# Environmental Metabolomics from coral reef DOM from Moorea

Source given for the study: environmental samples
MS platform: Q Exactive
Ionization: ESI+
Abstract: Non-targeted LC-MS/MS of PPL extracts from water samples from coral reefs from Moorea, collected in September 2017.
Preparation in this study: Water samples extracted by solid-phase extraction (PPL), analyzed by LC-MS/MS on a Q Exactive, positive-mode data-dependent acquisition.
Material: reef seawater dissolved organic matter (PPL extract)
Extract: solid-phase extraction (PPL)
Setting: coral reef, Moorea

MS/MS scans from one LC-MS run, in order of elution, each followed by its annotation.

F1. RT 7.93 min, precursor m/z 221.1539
79.054	114	C6H7+ loss of C8H14O2
91.054	65	C7H7+ loss of C7H14O2
93.070	86	C7H9+ loss of C7H12O2
95.086	112	C7H11+ loss of C7H10O2
99.080	203	C6H11O+ loss of C8H10O
105.070	85	C8H9+ loss of C6H12O2
107.049	60	C7H7O+ loss of C7H14O
107.086	61	C8H11+ loss of C6H10O2
119.086	134	C9H11+ loss of C5H10O2
123.080	142	C8H11O+ loss of C6H10O
133.101	88	C10H13+ loss of C4H8O2
137.096	101	C9H13O+ loss of C5H8O
161.133	77	C12H17+ loss of C2H4O2
175.148	109	C13H19+ loss of CH2O2
177.128	999	C12H17O+ loss of C2H4O
193.159	733	C13H21O+ loss of CO
203.143	62	C14H19O+ loss of H2O
221.154	726	C14H21O2+ (precursor)
Result: The ion is C14H21O2+.

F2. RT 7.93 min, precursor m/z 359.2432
81.070	458	C6H9+
93.070	213	C7H9+
95.049	609	C6H7O+
109.065	872	C7H9O+
121.065	187	C8H9O+
121.101	234	C9H13+
123.080	830	C8H11O+
131.086	195	C10H11+
145.101	193	C11H13+
149.096	190	C10H13O+
159.117	367	C12H15+
177.127	413	C12H17O+ loss of C7H18O5
219.138	232
251.164	472
273.185	426	C18H25O2+ loss of CH10O4
291.195	999	C18H27O3+ loss of CH8O3
305.211	741	C19H29O3+ loss of 3 H2O
323.222	511	C19H31O4+ loss of 2 H2O
Result: Ion C19H35O6+, likely [M+H]+ of C19H34O6; structure open. Class: Fatty Acyls.

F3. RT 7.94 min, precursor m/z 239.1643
95.086	262	C7H11+ loss of C7H12O3
97.065	195	C6H9O+ loss of C8H14O2
99.081	249	C6H11O+ loss of C8H12O2
111.044	205	C6H7O2+ loss of C8H16O
113.060	153	C6H9O2+ loss of C8H14O
113.096	154	C7H13O+ loss of C7H10O2
119.086	260	C9H11+ loss of C5H12O3
123.081	216	C8H11O+ loss of C6H12O2
133.101	178	C10H13+ loss of C4H10O3
137.060	241	C8H9O2+ loss of C6H14O
137.096	215	C9H13O+ loss of C5H10O2
155.107	287	C9H15O2+ loss of C5H8O
175.148	171	C13H19+ loss of CH2O2 + H2O
177.127	349	C12H17O+ loss of C2H6O2
179.107	999	C11H15O2+ loss of C3H8O
193.159	859	C13H21O+ loss of CH2O2
221.154	928	C14H21O2+ loss of H2O
239.164	598	C14H23O3+ (precursor)
Result: The ion is C14H23O3+.

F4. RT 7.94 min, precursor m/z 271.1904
79.054	96	C6H7+ loss of C9H20O4
81.070	423	C6H9+ loss of C9H18O4
85.101	135	C6H13+ loss of C9H14O4
95.086	248	C7H11+ loss of C8H16O4
99.080	252	C6H11O+ loss of C9H16O3
109.065	106	C7H9O+ loss of C8H18O3
111.044	210	C6H7O2+ loss of C9H20O2
113.096	199	C7H13O+ loss of C8H14O3
115.075	105	C6H11O2+ loss of C9H16O2
119.086	97	C9H11+ loss of C6H16O4
123.080	113	C8H11O+ loss of C7H16O3
129.055	162	C6H9O3+ loss of C9H18O
141.091	219	C8H13O2+ loss of C7H14O2
175.148	100	C13H19+ loss of C2H8O4
177.127	351	C12H17O+ loss of C3H10O3
193.159	476	C13H21O+ loss of C2H6O3
221.154	999	C14H21O2+ loss of CH6O2
253.180	105	C15H25O3+ loss of H2O
Result: Ion C15H27O4+, likely [M+H]+ of C15H26O4; structure open.

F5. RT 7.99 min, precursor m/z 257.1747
81.070	44	C6H9+ loss of C8H16O4
95.086	58	C7H11+ loss of C7H14O4
97.065	245	C6H9O+ loss of C8H16O3
109.101	68	C8H13+ loss of C6H12O4
113.060	188	C6H9O2+ loss of C8H16O2
119.086	60	C9H11+ loss of C5H14O4
123.080	65	C8H11O+ loss of C6H14O3
125.060	133	C7H9O2+ loss of C7H16O2
127.112	110	C8H15O+ loss of C6H10O3
133.101	43	C10H13+ loss of C4H12O4
161.133	110	C12H17+ loss of C2H8O4
175.148	46	C13H19+ loss of CH6O4
179.143	50	C12H19O+ loss of C2H6O3
193.159	999	C13H21O+ loss of CH2O2 + H2O
197.154	69	C12H21O2+ loss of C2H4O2
203.143	41	C14H19O+ loss of 3 H2O
221.154	659	C14H21O2+ loss of 2 H2O
239.164	253	C14H23O3+ loss of H2O
Result: The ion is C14H25O4+.

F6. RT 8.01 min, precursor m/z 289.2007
81.070	102	C6H9+
85.101	197	C6H13+
95.086	103	C7H11+ loss of C8H18O5
99.080	68	C6H11O+ loss of C9H18O4
101.060	66	C5H9O2+ loss of C10H20O3
111.044	81	C6H7O2+ loss of C9H22O3
113.096	301	C7H13O+ loss of C8H16O4
129.055	186	C6H9O3+ loss of C9H20O2
137.060	117	C8H9O2+ loss of C7H20O3
141.091	86	C8H13O2+ loss of C7H16O3
175.148	71	C13H19+ loss of C2H10O5
177.127	88	C12H17O+ loss of C3H12O4
179.143	84	C12H19O+ loss of C3H10O4
193.159	330	C13H21O+ loss of C2H8O4
203.143	67	C14H19O+ loss of CH10O4
221.154	999	C14H21O2+ loss of CH8O3
239.164	88	C14H23O3+ loss of CH6O2
253.180	160	C15H25O3+ loss of 2 H2O
Result: Ion C15H29O5+, likely [M+H]+ of C15H28O5; structure open.

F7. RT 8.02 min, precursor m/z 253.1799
85.101	86	C6H13+ loss of C9H12O3
95.086	91	C7H11+ loss of C8H14O3
99.081	118	C6H11O+ loss of C9H14O2
105.070	72	C8H9+ loss of C7H16O3
113.096	110	C7H13O+ loss of C8H12O2
119.086	97	C9H11+ loss of C6H14O3
123.081	114	C8H11O+ loss of C7H14O2
125.060	95	C7H9O2+ loss of C8H16O
133.101	65	C10H13+ loss of C5H12O3
137.096	71	C9H13O+ loss of C6H12O2
151.076	144	C9H11O2+ loss of C6H14O
175.148	77	C13H19+ loss of C2H6O3
177.128	261	C12H17O+ loss of C3H8O2
179.143	175	C12H19O+ loss of C3H6O2
193.159	256	C13H21O+ loss of C2H4O2
203.143	75	C14H19O+ loss of CH6O2
221.154	999	C14H21O2+ loss of CH4O
253.179	114	C15H25O3+ (precursor)
Result: The ion is C15H25O3+. Class: Fatty Acyls.

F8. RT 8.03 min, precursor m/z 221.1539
91.054	162	C7H7+ loss of C7H14O2
93.070	167	C7H9+ loss of C7H12O2
95.086	174	C7H11+ loss of C7H10O2
105.070	227	C8H9+ loss of C6H12O2
107.086	145	C8H11+ loss of C6H10O2
119.086	422	C9H11+ loss of C5H10O2
123.081	185	C8H11O+ loss of C6H10O
133.101	216	C10H13+ loss of C4H8O2
147.081	140	C10H11O+ loss of C4H10O
161.096	134	C11H13O+ loss of C3H8O
161.133	425	C12H17+ loss of C2H4O2
165.091	180	C10H13O2+ loss of C4H8
175.148	411	C13H19+ loss of CH2O2
177.128	287	C12H17O+ loss of C2H4O
185.133	139	C14H17+ loss of 2 H2O
193.159	968	C13H21O+ loss of CO
203.143	256	C14H19O+ loss of H2O
221.154	999	C14H21O2+ (precursor)
Result: The ion is C14H21O2+.

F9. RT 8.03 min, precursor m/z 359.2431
81.070	142	C6H9+
93.070	85	C7H9+
95.049	103	C6H7O+
95.086	94	C7H11+
107.086	86	C8H11+
109.065	369	C7H9O+
121.101	82	C9H13+
123.081	254	C8H11O+
125.096	81	C8H13O+
131.086	75	C10H11+
145.101	109	C11H13+
149.096	134	C10H13O+
157.101	75	C12H13+
159.117	88	C12H15+
219.138	110
273.185	287	C18H25O2+ loss of CH10O4
291.195	999	C18H27O3+ loss of CH8O3
305.211	234	C19H29O3+ loss of 3 H2O
Result: Ion C19H35O6+, likely [M+H]+ of C19H34O6; structure open. Class: Fatty Acyls.

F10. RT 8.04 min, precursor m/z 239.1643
81.070	167	C6H9+ loss of C8H14O3
95.086	262	C7H11+ loss of C7H12O3
97.065	181	C6H9O+ loss of C8H14O2
105.034	214	C7H5O+ loss of C7H18O2
105.070	219	C8H9+ loss of C6H14O3
109.101	220	C8H13+ loss of C6H10O3
119.086	338	C9H11+ loss of C5H12O3
123.080	169	C8H11O+ loss of C6H12O2
133.101	310	C10H13+ loss of C4H10O3
137.096	239	C9H13O+ loss of C5H10O2
161.096	167	C11H13O+ loss of C3H10O2
161.133	194	C12H17+ loss of C2H6O3
163.076	166
175.148	274	C13H19+ loss of CH2O2 + H2O
177.128	277	C12H17O+ loss of C2H6O2
193.159	699	C13H21O+ loss of CH2O2
221.154	999	C14H21O2+ loss of H2O
239.165	470	C14H23O3+ (precursor)
Result: The ion is C14H23O3+.

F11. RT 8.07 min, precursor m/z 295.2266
79.054	120	C6H7+
81.070	194	C6H9+
93.070	191	C7H9+
95.049	114	C6H7O+
95.086	160	C7H11+
99.080	212	C6H11O+ loss of C12H20O2
107.086	123	C8H11+ loss of C10H20O3
109.101	120	C8H13+ loss of C10H18O3
119.086	78	C9H11+ loss of C9H20O3
121.101	131	C9H13+ loss of C9H18O3
133.101	76	C10H13+ loss of C8H18O3
135.117	81	C10H15+ loss of C8H16O3
137.096	94	C9H13O+ loss of C9H18O2
151.112	243	C10H15O+ loss of C8H16O2
165.127	79	C11H17O+ loss of C7H14O2
179.143	75	C12H19O+ loss of C6H12O2
277.216	776	C18H29O2+ loss of H2O
295.226	999	C18H31O3+ (precursor)
Result: The ion is C18H31O3+.

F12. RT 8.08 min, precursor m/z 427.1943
83.049	16	C5H7O+
101.060	19	C5H9O2+
111.044	126	C6H7O2+
115.075	21	C6H11O2+
129.055	45	C6H9O3+
143.070	27	C7H11O3+
161.081	11
169.086	25	C9H13O3+
183.063	90	C7H12NaO4+
187.097	20	C9H15O4+
191.068	15	C9H12NaO3+
201.112	127	C10H17O4+
223.094	39	C10H16NaO4+
227.089	296	C9H16NaO5+
245.138	66	C12H21O5+ loss of C7H11NaO4
267.120	168	C12H20NaO5+ loss of C7H12O4
427.194	999	C19H32NaO9+ (precursor)
Result: Ion C19H32NaO9+, likely [M+Na]+ of C19H32O9; structure open.

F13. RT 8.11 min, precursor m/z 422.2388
83.049	54	C5H7O+
101.060	63	C5H9O2+
111.044	455	C6H7O2+
115.075	67	C6H11O2+
129.055	118	C6H9O3+
143.070	111	C7H11O3+
161.081	37
169.086	98	C9H13O3+
187.097	119	C9H15O4+
201.112	999	C10H17O4+
227.128	32
245.138	559	C12H21O5+ loss of C7H15NO4
387.202	145	C19H31O8+ loss of H2O + NH3
Result: Ion C19H36NO9+, likely [M+NH4]+ of C19H32O9; structure open.

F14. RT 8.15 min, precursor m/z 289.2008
81.070	100	C6H9+
85.101	246	C6H13+
95.086	131	C7H11+ loss of C8H18O5
97.065	67	C6H9O+ loss of C9H20O4
111.044	80	C6H7O2+ loss of C9H22O3
113.096	377	C7H13O+ loss of C8H16O4
119.086	69	C9H11+ loss of C6H18O5
125.060	70	C7H9O2+ loss of C8H20O3
129.055	206	C6H9O3+ loss of C9H20O2
137.060	175	C8H9O2+ loss of C7H20O3
161.133	80	C12H17+ loss of C3H12O5
175.148	81	C13H19+ loss of C2H10O5
179.143	82	C12H19O+ loss of C3H10O4
193.159	359	C13H21O+ loss of C2H8O4
203.143	87	C14H19O+ loss of CH10O4
221.154	999	C14H21O2+ loss of CH8O3
239.164	120	C14H23O3+ loss of CH6O2
253.180	141	C15H25O3+ loss of 2 H2O
Result: Ion C15H29O5+, likely [M+H]+ of C15H28O5; structure open.

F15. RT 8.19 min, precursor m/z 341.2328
93.070	65	C7H9+
95.086	64	C7H11+
97.101	70	C7H13+
107.086	62	C8H11+
121.065	68	C8H9O+
123.080	352	C8H11O+
125.096	107	C8H13O+
131.086	71	C10H11+
135.080	57	C9H11O+
145.101	56	C11H13+ loss of C8H20O5
149.096	467	C10H13O+ loss of C9H20O4
161.096	52	C11H13O+ loss of C8H20O4
175.112	56	C12H15O+ loss of C7H18O4
203.127	67	C10H19O4+ loss of C9H14O
217.159	131
273.185	200	C18H25O2+ loss of CH8O3
291.195	999	C18H27O3+ loss of CH6O2
305.210	67	C19H29O3+ loss of 2 H2O
Result: Ion C19H33O5+, likely [M+H]+ of C19H32O5; structure open.

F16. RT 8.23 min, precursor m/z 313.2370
81.070	230	C6H9+
85.101	830	C6H13+
93.070	160	C7H9+
95.086	343	C7H11+
107.086	149	C8H11+
113.096	999	C7H13O+
121.101	301	C9H13+ loss of C9H20O4
139.112	224	C9H15O+ loss of C9H18O3
141.127	155	C9H17O+ loss of C9H16O3
147.117	143	C11H15+ loss of C7H18O4
149.096	131	C10H13O+ loss of C8H20O3
155.107	194	C9H15O2+ loss of C9H18O2
165.128	272	C11H17O+ loss of C7H16O3
167.107	138	C10H15O2+ loss of C8H18O2
183.138	206	C11H19O2+ loss of C7H14O2
185.117	117	C10H17O3+ loss of C8H16O
277.216	497	C18H29O2+ loss of 2 H2O
295.227	731	C18H31O3+ loss of H2O
Result: The ion is C18H33O4+.

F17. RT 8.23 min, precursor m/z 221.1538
90.977	622
91.054	246	C7H7+ loss of C7H14O2
93.070	294	C7H9+ loss of C7H12O2
95.086	255	C7H11+ loss of C7H10O2
105.070	463	C8H9+ loss of C6H12O2
107.086	223	C8H11+ loss of C6H10O2
119.086	857	C9H11+ loss of C5H10O2
133.101	504	C10H13+ loss of C4H8O2
147.081	247	C10H11O+ loss of C4H10O
147.117	207	C11H15+ loss of C3H6O2
161.096	273	C11H13O+ loss of C3H8O
161.133	888	C12H17+ loss of C2H4O2
175.112	217	C12H15O+ loss of C2H6O
175.148	780	C13H19+ loss of CH2O2
185.133	284	C14H17+ loss of 2 H2O
193.159	280	C13H21O+ loss of CO
203.143	477	C14H19O+ loss of H2O
221.154	999	C14H21O2+ (precursor)
Result: The ion is C14H21O2+.

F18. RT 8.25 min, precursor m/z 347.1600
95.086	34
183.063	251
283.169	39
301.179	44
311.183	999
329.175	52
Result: No annotation.

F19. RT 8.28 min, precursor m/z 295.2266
81.070	150	C6H9+
93.070	124	C7H9+
95.086	162	C7H11+
97.101	87	C7H13+ loss of C11H18O3
99.081	87	C6H11O+ loss of C12H20O2
107.086	140	C8H11+ loss of C10H20O3
109.101	132	C8H13+ loss of C10H18O3
119.086	116	C9H11+ loss of C9H20O3
121.101	111	C9H13+ loss of C9H18O3
125.096	116	C8H13O+ loss of C10H18O2
133.101	105	C10H13+ loss of C8H18O3
135.117	93	C10H15+ loss of C8H16O3
165.128	81	C11H17O+ loss of C7H14O2
175.112	77
277.146	87
277.180	87
277.216	320	C18H29O2+ loss of H2O
295.225	999	C18H31O3+ (precursor)
Result: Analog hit: FA 18:2;O3 | [M+H-2H2O]+ | delta +2.0157 | +H2. Ion formula C18H31O3+. Treat the relationship as a lead only. May be an in-source fragment of F16.

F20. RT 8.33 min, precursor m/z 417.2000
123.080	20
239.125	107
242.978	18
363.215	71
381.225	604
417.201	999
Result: Unassigned.

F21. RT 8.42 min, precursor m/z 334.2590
85.101	561	C6H13+
95.086	387	C7H11+
107.086	340	C8H11+
111.080	339	C7H11O+
113.096	976	C7H13O+
119.086	305	C9H11+
139.075	271	C8H11O2+ loss of C9H25NO3
143.070	309	C7H11O3+ loss of C10H25NO2
155.107	303	C9H15O2+ loss of C8H21NO3
157.086	488	C8H13O3+ loss of C9H23NO2
165.127	387	C11H17O+ loss of C6H19NO4
189.112	286	C9H17O4+ loss of C8H19NO
203.180	717	C15H23+ loss of C2H13NO5
221.190	323	C15H25O+ loss of C2H11NO4
231.174	267	C16H23O+ loss of CH13NO4
249.185	999	C16H25O2+ loss of CH11NO3
267.195	364	C16H27O3+ loss of CH9NO2
281.211	989	C17H29O3+ loss of 2 H2O + NH3
Result: Ion C17H36NO5+, likely [M+NH4]+ of C17H32O5; structure open.

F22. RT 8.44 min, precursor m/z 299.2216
83.086	222	C6H11+
85.101	776	C6H13+
93.070	173	C7H9+
95.086	310	C7H11+
99.080	147	C6H11O+
107.086	313	C8H11+ loss of C9H20O4
109.101	207	C8H13+ loss of C9H18O4
111.081	215	C7H11O+ loss of C10H20O3
113.096	999	C7H13O+ loss of C10H18O3
119.086	233	C9H11+ loss of C8H20O4
133.101	183	C10H13+ loss of C7H18O4
137.096	164	C9H13O+ loss of C8H18O3
139.076	287	C8H11O2+ loss of C9H20O2
155.107	374	C9H15O2+ loss of C8H16O2
165.128	322	C11H17O+ loss of C6H14O3
203.180	374	C15H23+ loss of C2H8O4
249.185	423	C16H25O2+ loss of CH6O2
281.212	208	C17H29O3+ loss of H2O
Result: Ion C17H31O4+, likely [M+H]+ of C17H30O4; structure open.

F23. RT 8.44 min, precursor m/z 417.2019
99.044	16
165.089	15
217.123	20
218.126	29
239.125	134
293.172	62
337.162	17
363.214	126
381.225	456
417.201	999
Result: Unknown.

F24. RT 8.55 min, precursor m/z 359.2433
81.070	142	C6H9+
93.070	80	C7H9+
95.049	103	C6H7O+
95.086	90	C7H11+
107.086	83	C8H11+
109.065	509	C7H9O+
121.101	99	C9H13+
123.081	254	C8H11O+
125.096	91	C8H13O+
131.086	76	C10H11+
149.096	192	C10H13O+
159.117	84	C12H15+
219.138	91
251.164	98
273.185	266	C18H25O2+ loss of CH10O4
291.195	999	C18H27O3+ loss of CH8O3
305.211	192	C19H29O3+ loss of 3 H2O
359.242	81	C19H35O6+ (precursor)
Result: Ion C19H35O6+, likely [M+H]+ of C19H34O6; structure open. Class: Fatty Acyls.

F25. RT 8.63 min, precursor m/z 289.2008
83.049	64	C5H7O+
97.065	67	C6H9O+ loss of C9H20O4
101.060	53	C5H9O2+ loss of C10H20O3
111.044	599	C6H7O2+ loss of C9H22O3
111.117	480	C8H15+ loss of C7H14O5
115.075	416	C6H11O2+ loss of C9H18O3
129.055	256	C6H9O3+ loss of C9H20O2
129.127	175	C8H17O+ loss of C7H12O4
143.070	736	C7H11O3+ loss of C8H18O2
147.065	49	C6H11O4+ loss of C9H18O
161.081	999	C7H13O4+ loss of C8H16O
Result: Ion C15H29O5+, likely [M+H]+ of C15H28O5; structure open.
Ranked candidates for C15H28O5 [M+H]+: O=C(O)CCCCCC(=O)OCCCCCCCCO (in silico): 0.09; COC(=O)CCCCC(=O)OCCCCCCCCO (in silico): 0.06; other: 0.85

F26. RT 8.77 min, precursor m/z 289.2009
83.049	68	C5H7O+
97.065	69	C6H9O+ loss of C9H20O4
101.060	84	C5H9O2+ loss of C10H20O3
111.044	629	C6H7O2+ loss of C9H22O3
111.117	287	C8H15+ loss of C7H14O5
115.075	455	C6H11O2+ loss of C9H18O3
129.055	338	C6H9O3+ loss of C9H20O2
129.127	151	C8H17O+ loss of C7H12O4
143.070	646	C7H11O3+ loss of C8H18O2
147.065	105	C6H11O4+ loss of C9H18O
161.081	999	C7H13O4+ loss of C8H16O
Result: Ion C15H29O5+, likely [M+H]+ of C15H28O5; structure open.
Ranked candidates for C15H28O5 [M+H]+: O=C(O)CCCCCC(=O)OCCCCCCCCO (in silico): 0.09; COC(=O)CCCCC(=O)OCCCCCCCCO (in silico): 0.06; other: 0.85

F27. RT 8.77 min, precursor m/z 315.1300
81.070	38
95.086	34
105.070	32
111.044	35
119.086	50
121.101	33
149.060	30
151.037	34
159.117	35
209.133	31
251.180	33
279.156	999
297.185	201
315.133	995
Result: No confident match or formula.

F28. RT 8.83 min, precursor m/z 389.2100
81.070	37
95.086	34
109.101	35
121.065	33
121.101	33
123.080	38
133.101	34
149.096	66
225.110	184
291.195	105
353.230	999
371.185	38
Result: Not annotated.

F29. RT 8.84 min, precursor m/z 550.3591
81.070	80	C6H9+
93.070	67	C7H9+
95.086	87	C7H11+
99.080	92	C6H11O+
107.086	71	C8H11+
121.101	69	C9H13+
141.127	130	C9H17O+
147.117	68	C11H15+
151.112	70	C10H15O+
161.133	68	C12H17+
165.128	178	C11H17O+
169.122	85	C10H17O2+
259.206	91	C18H27O+
277.216	999	C18H29O2+
295.227	886	C18H31O3+
351.253	187
369.264	432	C21H37O5+ loss of C6H15NO5
515.322	153	C27H47O9+ loss of H2O + NH3
Result: Ion C27H52NO10+, likely [M+NH4]+ of C27H48O10; structure open.
